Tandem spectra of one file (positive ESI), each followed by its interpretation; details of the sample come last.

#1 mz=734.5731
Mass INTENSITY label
734.5640 100 precursor
732.2398 1
676.5273 1 C37H75NO7P+ loss of C3H6O
622.4838 2 C33H69NO7P+
593.5161 2 C37H69O5+
593.4541 1 C32H66O7P+
572.5253 16 C34H70NO5+
555.5259 1
554.5569 1
554.5087 8
549.4866 4 C35H65O4+
537.5065 1
536.5112 2
535.5125 1
298.3467 1 C20H44N+
282.2818 1
264.2660 1
185.0763 1
184.0732 12 C5H15NO4P+
-> [M+H]+ of PC 32:0, C40H80NO8P (rule-based lipid annotation). Observed at 5.7 min.

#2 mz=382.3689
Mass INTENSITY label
382.3668 100 precursor
347.2653 1
340.3577 13 C22H46NO+ loss of C2H2O
338.3347 1
326.3578 2
326.3337 3
322.3500 3
308.3189 1
298.3182 2
296.3310 8 C20H42N+ loss of C4H6O2
294.2789 1 C19H36NO+ loss of C5H12O
282.3159 11 C19H40N+
280.2998 1 C19H38N+
116.0744 1
102.1280 1 C6H16N+
84.0810 1 C5H10N+
71.0867 1
58.0680 1
-> The ion is C24H48NO2+. Confidence 1.00. Observed at 6.1 min.

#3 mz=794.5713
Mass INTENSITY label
794.5682 100 precursor
792.0143 1
777.5503 2
776.6374 1
759.5457 1
736.5665 3 C43H79NO6P+ loss of C2H2O2
735.5770 1
653.5779 1
653.5409 3
651.5344 10
605.5329 3
603.5223 1
341.3005 2
339.2924 1
184.0724 12 C5H15NO4P+
-> The ion is C45H81NO8P+. Confidence 0.95. Observed at 6.1 min.

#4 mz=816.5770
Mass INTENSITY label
807.5659 4
799.5455 8 C44H80O10P+ loss of NH3
733.5544 4
675.5291 24 C38H76O7P+
631.5549 16
630.5481 4
627.5339 100 C41H71O4+
341.3073 6
184.0725 5
-> [M+NH4]+ of PG 38:4, C44H79O10P (rule-based lipid annotation). Only the total of carbons and double bonds is known. Observed at 6.1 min.

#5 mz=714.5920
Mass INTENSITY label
714.5945 86 precursor
696.5771 100 C41H78NO7+ loss of H2O
599.5063 6
552.5313 3
534.5237 45 C35H68NO2+
516.5136 9 C35H66NO+
282.2798 5 C18H36NO+
264.2676 24 C18H34N+
250.2522 9
184.0742 3
-> [M+H]+ of C41H79NO8. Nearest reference: HexCer 35:1;O2; the fit is partial. Sum composition; the individual chains are not resolved. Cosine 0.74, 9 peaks. Observed at 6.5 min.

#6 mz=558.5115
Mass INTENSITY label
558.5110 16 precursor
541.4827 5 C33H65O5+ loss of NH3
523.4731 100 C33H63O4+ loss of H2O + NH3
313.2742 42 C19H37O3+
312.2915 3
299.2504 4
285.2429 38 C17H33O3+
264.2694 36 C18H34N+
-> The ion is C33H68NO5+. Confidence 1.00. Observed at 7.4 min.

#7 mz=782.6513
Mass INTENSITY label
782.6475 42 precursor
764.6396 100 C46H86NO7+ loss of H2O
641.5718 3
620.5970 8 C40H78NO3+
602.5870 49 C40H76NO2+
584.5767 16 C40H74NO+
264.2685 23 C18H34N+
-> The ion is C46H88NO8+. Class: Sphingolipids. Confidence 1.00. Observed at 7.4 min.

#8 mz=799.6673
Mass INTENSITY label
799.6680 100 precursor
797.1122 2
782.6488 1
781.6456 10
764.6416 1
619.5847 3 C44H75O+
601.5758 2
184.0730 40 C5H15NO4P+
125.0001 1
-> Lipid: SM 41:2;O2 (C46H91N2O6P, [M+H]+). Sum composition; the individual chains are not resolved. Observed at 7.4 min.

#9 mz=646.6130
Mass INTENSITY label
646.6097 30 precursor
628.6036 100 C42H78NO2+ loss of H2O
610.5944 10 C42H76NO+ loss of 2 H2O
282.2776 6 C18H36NO+
264.2686 33 C18H34N+
262.2520 19 C18H32N+
-> Cer 42:3;O2, C42H79NO3, [M+H]+; ceramide by its class-specific fragments. Observed at 7.5 min.

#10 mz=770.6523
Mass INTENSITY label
770.6439 68 precursor
752.6397 100 C45H86NO7+ loss of H2O
608.5982 7
590.5860 45 C39H76NO2+
572.5756 11 C39H74NO+
264.2669 24 C18H34N+
250.2515 3
-> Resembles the [M+H]+ spectrum of HexCer 35:1;O2 (m/z 714.5878); the precursor differs by +C4H8. So [M+H]+ of C45H87NO8. The formula is firmer than the structure. Observed at 7.6 min.

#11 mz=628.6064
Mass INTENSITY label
628.6028 100 precursor
610.5925 8 C42H76NO+ loss of H2O
598.5894 3 C41H76NO+ loss of CH2O
593.5402 2
411.3448 1
341.3050 1
340.2942 1
282.2801 2 C18H36NO+
280.2675 3
264.2677 15 C18H34N+
262.2514 22 C18H32N+
252.2706 2
250.2515 2 C17H32N+
-> C42H78NO2+; most likely C42H79NO3 as [M+H-H2O]+. No structure assigned. Confidence 0.98. Observed at 8.1 min.

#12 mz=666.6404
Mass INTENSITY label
666.6422 25 precursor
648.6301 100 C42H82NO3+ loss of H2O
630.6180 40 C42H80NO2+ loss of 2 H2O
618.6177 14 C41H80NO2+ loss of CH4O2
282.2779 6 C18H36NO+
264.2685 37 C18H34N+
252.2680 9 C17H34N+
-> C42H83NO4, [M+H]+: Cer 42:1;O3 or an isomer (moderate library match). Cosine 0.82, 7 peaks. Observed at 8.2 min.

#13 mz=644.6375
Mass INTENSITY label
644.6346 100 precursor
626.6257 8 C43H80NO+ loss of H2O
626.5693 2
609.6089 2
609.5729 2
586.5693 1
282.2856 1
282.2729 1
278.2831 2 C19H36N+
264.2688 25 C18H34N+
252.2715 1
-> Fragments are those of a ceramide. Mass fits Cer 18:1;O2/25:1, C43H83NO3, as [M+H-H2O]+. Double-bond positions are not determined. Observed at 8.7 min.

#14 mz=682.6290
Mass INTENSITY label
682.6365 73 precursor
665.6004 9
665.4600 81
647.5961 100 C42H79O4+ loss of H2O + NH3
609.3970 20
608.3910 6
553.3381 16
552.3350 3
497.2750 7
496.2649 8
411.3856 10 C26H51O3+
397.3695 3
383.3515 40 C24H47O3+
339.2887 34 C21H39O3+
325.2779 5
311.2559 11 C19H35O3+
-> C42H84NO5+; most likely C42H80O5 as [M+NH4]+. No structure assigned. Confidence 0.97. Observed at 9.1 min.

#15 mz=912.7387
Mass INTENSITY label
912.7411 100 precursor
909.8508 1
894.7238 1
853.5969 3
852.6917 1
852.6290 1
825.5667 10
793.7411 11
792.7436 1 C50H98NO5+
750.7452 1
630.3419 1
615.4896 1
543.3154 2
522.5628 2 C35H72NO+
184.0730 7 C5H15NO4P+
102.1272 1 C6H16N+
-> The ion is best explained as C53H103NO8P+. Observed at 9.2 min.

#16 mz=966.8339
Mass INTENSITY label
966.8277 63 precursor
948.8231 100 C58H110NO8+ loss of H2O
566.5494 3
548.5414 21 C36H70NO2+
530.5338 5
401.2890 4
264.2675 9 C18H34N+
-> C58H112NO9+; most likely C58H111NO9 as [M+H]+. No structure assigned. Confidence 0.97. Observed at 9.3 min.
Possible structures for C58H111NO9 [M+H]+ (probability): CCCCCCCCCCCCCC=CC(O)C(COC1OC(CO)C(O)C(O)C1OC(=O)CCCCCCCCCCCCCCC)NC(=O)CCCCCCCCCCCCCCCCC (in silico) 17%; CCCCCCCCCCCCCC=CC(O)C(COC1OC(COC(=O)CCCCCCCCCCCCCCC)C(O)C(O)C1O)NC(=O)CCCCCCCCCCCCCCCCC (in silico) 3%; other 80%

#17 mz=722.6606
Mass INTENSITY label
722.6663 53 precursor
705.6390 6 C45H85O5+ loss of NH3
687.6290 100 C45H83O4+ loss of H2O + NH3
607.5721 4
425.3991 6 C27H53O3+
423.3853 34 C27H51O3+
339.2896 26 C21H39O3+
337.2757 6
-> C45H88NO5+; most likely C45H84O5 as [M+NH4]+. No structure assigned. Confidence 1.00. Observed at 9.3 min.

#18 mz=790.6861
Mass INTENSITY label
790.6879 100 precursor
773.6720 3
605.5490 74 C39H73O4+
603.5276 3
601.5228 3 C39H69O4+
575.5045 7 C37H67O4+
549.4876 10 C35H65O4+
547.4689 8 C35H63O4+
545.4576 5 C35H61O4+
519.4410 11 C33H59O4+
517.4249 6 C33H57O4+
495.4370 3
493.4254 6 C31H57O4+
491.4096 7 C31H55O4+
184.0721 5
-> C49H92NO6+; most likely C49H88O6 as [M+NH4]+. No structure assigned. Confidence 0.98. Observed at 9.6 min.

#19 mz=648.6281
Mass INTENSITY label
648.6308 100 precursor
630.6179 29 C42H80NO2+ loss of H2O
618.6202 7 C41H80NO2+ loss of CH2O
509.5836 1
508.5727 1
384.3808 2
282.2748 3
264.2681 25 C18H34N+
252.2682 5 C17H34N+
-> The ion is C42H82NO3+. Class: Sphingolipids. Confidence 1.00. Observed at 10.0 min.

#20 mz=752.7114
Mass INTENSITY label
752.7074 72 precursor
735.6884 5 C47H91O5+ loss of NH3
717.6755 100 C47H89O4+ loss of H2O + NH3
709.5207 3
508.5853 4
453.4300 48 C29H57O3+
339.2913 35
-> The ion is C47H94NO5+. Confidence 1.00. Observed at 10.0 min.

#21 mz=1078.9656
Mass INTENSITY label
1078.9537 76 precursor
1060.9434 100 C66H126NO8+ loss of H2O
650.6407 4
634.6548 3
632.6353 18 C42H82NO2+
614.6193 5 C42H80NO+
264.2688 5 C18H34N+
-> C66H128NO9+; most likely C66H127NO9 as [M+H]+. No structure assigned. Confidence 0.95. Observed at 10.4 min.
Possible structures for C66H127NO9 [M+H]+ (probability): CCCCCCCCCCCCCC=CC(O)C(COC1OC(CO)C(O)C(O)C1OC(=O)CCCCCCCCCCCCCCCCC)NC(=O)CCCCCCCCCCCCCCCCCCCCCCC (in silico) 15%; CCCCCCCCCCCCCC=CC(O)C(COC1OC(COC(=O)CCCCCCCCCCCCCCCCC)C(O)C(O)C1O)NC(=O)CCCCCCCCCCCCCCCCCCCCCCC (in silico) 8%; other 77%

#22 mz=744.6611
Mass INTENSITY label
744.6608 54 precursor
629.5507 5
603.5323 41
369.3498 100 C27H45+
354.4144 4
161.1322 3
-> cholesteryl ester; CE 24:5; C51H82O2; [M+NH4]+. The chain is known only by its carbons and double bonds. Observed at 10.9 min.

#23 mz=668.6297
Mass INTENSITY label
668.6352 40 precursor
369.3512 100 C27H45+
-> C45H82NO2+; most likely C45H78O2 as [M+NH4]+. No structure assigned. Confidence 0.99. Observed at 11.0 min.
Possible structures for C45H78O2 [M+NH4]+ (probability): CCCCCC=CCC=CCCCCCCCC(=O)OC1CCC2(C)C(CCC3C2CCC2(C)C(C(C)CCCC(C)C)CCC32)C1 30%; other 70%

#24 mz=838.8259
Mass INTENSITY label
838.8152 100 precursor
821.7900 7 C53H105O5+ loss of NH3
791.5494 5
779.6088 16
778.6094 2
773.5397 9
761.5015 12
737.5779 2
655.6110 3
653.5433 4
593.5864 11 C39H77O3+
579.5388 5
565.5546 72 C37H73O3+
551.4998 6
537.5222 17 C35H69O3+
-> Ion formula probably C53H108NO5+. Observed at 11.2 min.

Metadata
Organism or sample type: Mus musculus
Strain: C57BL/6
Time: 24 weeks of age
Material: sciatic nerve
Treatment: high-fat diet, diet reversed to control
Dataset: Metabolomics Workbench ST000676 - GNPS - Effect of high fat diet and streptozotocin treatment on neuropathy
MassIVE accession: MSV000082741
